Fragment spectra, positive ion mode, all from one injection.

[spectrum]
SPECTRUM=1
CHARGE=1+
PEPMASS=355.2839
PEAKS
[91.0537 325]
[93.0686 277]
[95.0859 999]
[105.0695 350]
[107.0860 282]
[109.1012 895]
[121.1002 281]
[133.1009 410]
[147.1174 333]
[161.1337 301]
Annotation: Ion C21H39O4+, likely [M+H]+ of C21H38O4; structure open. It comes off at 7.7 min.
Peaks:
- m/z 91.0537 C7H7+
- m/z 93.0686 C7H9+
- m/z 95.0859 C7H11+
- m/z 105.0695 C8H9+
- m/z 107.0860 C8H11+
- m/z 109.1012 C8H13+
- m/z 121.1002 C9H13+
- m/z 133.1009 C10H13+
- m/z 147.1174 C11H15+

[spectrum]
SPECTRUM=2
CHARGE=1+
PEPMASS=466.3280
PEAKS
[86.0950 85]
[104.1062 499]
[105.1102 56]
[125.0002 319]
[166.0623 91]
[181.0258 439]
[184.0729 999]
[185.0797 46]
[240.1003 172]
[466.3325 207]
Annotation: Ion C23H49NO6P+, likely [M+H]+ of C23H48NO6P; structure open. It comes off at 6.6 min.
Peaks:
- m/z 86.0950 C5H12N+
- m/z 104.1062 C5H14NO+
- m/z 125.0002 C2H6O4P+
- m/z 166.0623 C5H13NO3P+
- m/z 181.0258 C5H10O5P+
- m/z 184.0729 C5H15NO4P+
- m/z 466.3325 C23H49NO6P+ precursor

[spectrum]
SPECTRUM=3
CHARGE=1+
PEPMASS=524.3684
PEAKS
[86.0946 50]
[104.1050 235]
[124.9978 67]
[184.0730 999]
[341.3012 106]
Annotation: The ion is C26H55NO7P+. It comes off at 7.7 min.
Peaks:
- m/z 184.0730 C5H15NO4P+
- m/z 341.3012 C21H41O3+

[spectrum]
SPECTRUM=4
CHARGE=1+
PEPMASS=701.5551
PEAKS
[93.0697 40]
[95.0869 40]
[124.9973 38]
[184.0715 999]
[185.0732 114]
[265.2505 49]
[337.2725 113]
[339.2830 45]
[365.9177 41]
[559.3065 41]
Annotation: SM 34:2;O2, C39H77N2O6P, [M+H]+; sphingomyelin by its class-specific fragments. It comes off at 13.2 min.
Peaks:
- m/z 93.0697 C7H9+
- m/z 184.0715 C5H15NO4P+
- m/z 265.2505 C18H33O+
- m/z 337.2725 C21H37O3+

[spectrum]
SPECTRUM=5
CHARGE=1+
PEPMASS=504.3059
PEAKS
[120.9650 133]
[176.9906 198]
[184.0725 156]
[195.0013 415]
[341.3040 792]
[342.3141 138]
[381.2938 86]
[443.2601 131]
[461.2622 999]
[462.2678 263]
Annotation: Tentative: LPE 18:0 (C23H48NO7P, [M+Na]+). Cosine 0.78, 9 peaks. It comes off at 7.2 min.
Peaks:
- m/z 176.9906 C3H7NaO5P+
- m/z 195.0013 C3H9NaO6P+
- m/z 341.3040 C21H41O3+
- m/z 381.2938 C21H42NaO4+
- m/z 461.2622 C21H43NaO7P+ (C2H5N lost)

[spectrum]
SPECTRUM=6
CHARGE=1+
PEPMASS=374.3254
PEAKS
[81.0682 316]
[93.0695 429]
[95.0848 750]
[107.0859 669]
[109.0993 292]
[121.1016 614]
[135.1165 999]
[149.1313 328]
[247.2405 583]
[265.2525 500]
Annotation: The ion is C21H44NO4+. It comes off at 8.2 min.
Peaks:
- m/z 93.0695 C7H9+
- m/z 95.0848 C7H11+
- m/z 107.0859 C8H11+
- m/z 121.1016 C9H13+
- m/z 135.1165 C10H15+
- m/z 149.1313 C11H17+
- m/z 247.2405 C18H31+
- m/z 265.2525 C18H33O+

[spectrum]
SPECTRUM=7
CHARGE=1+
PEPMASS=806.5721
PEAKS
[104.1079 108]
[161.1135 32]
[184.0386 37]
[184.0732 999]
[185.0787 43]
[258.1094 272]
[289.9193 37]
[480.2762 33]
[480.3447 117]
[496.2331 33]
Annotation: Fragments are those of a phosphatidylcholine. Mass fits PC 38:6, C46H80NO8P, as [M+H]+. Sum composition; the individual chains are not resolved. It comes off at 8.5 min.
Peaks:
- m/z 184.0732 C5H15NO4P+
- m/z 258.1094 C8H21NO6P+

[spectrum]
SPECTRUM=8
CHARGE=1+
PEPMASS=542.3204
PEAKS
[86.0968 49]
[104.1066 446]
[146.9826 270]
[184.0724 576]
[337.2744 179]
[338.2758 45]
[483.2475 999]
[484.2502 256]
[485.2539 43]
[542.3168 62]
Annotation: Ion C26H50NNaO7P+, likely [M+Na]+ of C26H50NO7P; structure open. It comes off at 6.4 min.
Peaks:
- m/z 86.0968 C5H12N+
- m/z 104.1066 C5H14NO+
- m/z 146.9826 C4H4O4P+
- m/z 337.2744 C21H37O3+
- m/z 483.2475 C23H41NaO7P+ (C3H9N lost)
- m/z 542.3168 C26H50NNaO7P+ precursor

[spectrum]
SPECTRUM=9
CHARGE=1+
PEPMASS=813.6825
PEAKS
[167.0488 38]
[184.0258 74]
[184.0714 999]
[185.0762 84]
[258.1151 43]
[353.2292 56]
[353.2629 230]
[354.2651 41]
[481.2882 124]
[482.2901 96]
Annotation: SM 42:2;O2, C47H93N2O6P, [M+H]+; sphingomyelin by its class-specific fragments. It comes off at 8.2 min.
Peaks:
- m/z 184.0714 C5H15NO4P+

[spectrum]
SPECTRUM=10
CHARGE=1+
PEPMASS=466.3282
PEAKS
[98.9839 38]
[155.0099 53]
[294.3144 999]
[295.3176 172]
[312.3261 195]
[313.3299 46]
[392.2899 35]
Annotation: The ion is C23H49NO6P+. Likely class: Glycerophospholipids. It comes off at 7.4 min.
Peaks:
- m/z 155.0099 C3H8O5P+
- m/z 294.3144 C20H40N+
- m/z 312.3261 C20H42NO+

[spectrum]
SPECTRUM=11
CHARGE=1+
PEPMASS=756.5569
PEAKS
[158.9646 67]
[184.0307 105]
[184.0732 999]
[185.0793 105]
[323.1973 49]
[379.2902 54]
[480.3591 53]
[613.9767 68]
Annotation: PC 34:3, C42H78NO8P, [M+H]+; phosphatidylcholine by its class-specific fragments. It comes off at 8.9 min.
Peaks:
- m/z 184.0732 C5H15NO4P+
- m/z 480.3591 C28H51NO3P+

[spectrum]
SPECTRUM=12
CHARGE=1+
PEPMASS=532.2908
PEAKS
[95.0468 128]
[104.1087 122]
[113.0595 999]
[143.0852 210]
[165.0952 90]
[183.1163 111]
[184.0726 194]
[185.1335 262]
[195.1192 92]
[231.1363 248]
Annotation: Ion C29H42NO8+, likely [M+NH4]+ of C29H38O8; structure open. It comes off at 6.2 min.
Chance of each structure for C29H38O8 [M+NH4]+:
- 37% iso-Roridine E, CC1=CC(=O)OCC23CCC(C)=CC2OC2CC(OC(=O)C=CC=CC(C(C)O)OCC1)C3(C)C21CO1
- 15% Isororidin p, CC1=CC(=O)OCC23CCC(C)=CC2OC2CC(OC(=O)C=CC=CC(O)C(C)OCC1)C3(C)C21CO1
- 8% CC1=CC(=O)OCC23CCC(C)=CC2OC2CC(OC(=O)C=CC=CC(C(C)O)OCC1)C3(C)C1OC21
- 7% Miophytocen B, C=C1CCC23COC(=O)C=C(C)CCOC(C(C)O)C=CC=CC(=O)OC4CC5OC2C1CC5(O)C43C
- 3% CC1=CC(=O)OCC23CC=C(C)C4CC5(O)C(CC(OC(=O)C=CC=CC(C(C)O)OCC1)C52C)OC43
- 30% something else
Peaks:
- m/z 113.0595 C6H9O2+
- m/z 143.0852 C11H11+
- m/z 183.1163 C14H15+
- m/z 184.0726 C9H12O4+•
- m/z 231.1363 C15H19O2+

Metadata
Source: Mus musculus
Instrument: maXis
Study design: Antibiotic-treated mice were gavaged with individual bile acids (glycocholic, taurocholic, tyrosocholic, or a phenylalanocholic/leucocholic/tyrosocholic mix) or vehicle. Tissues and blood from many body sites were profiled by LC-MS to map bile acid distribution.
Background: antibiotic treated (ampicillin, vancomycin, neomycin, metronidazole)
Material: stomach
Extract: methanol-water (7:3)
Treatment: gavage of Glycocholic acid
Method: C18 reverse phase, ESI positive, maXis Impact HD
Health: healthy
Dataset: Antibiotic Mice All Tissue
Repository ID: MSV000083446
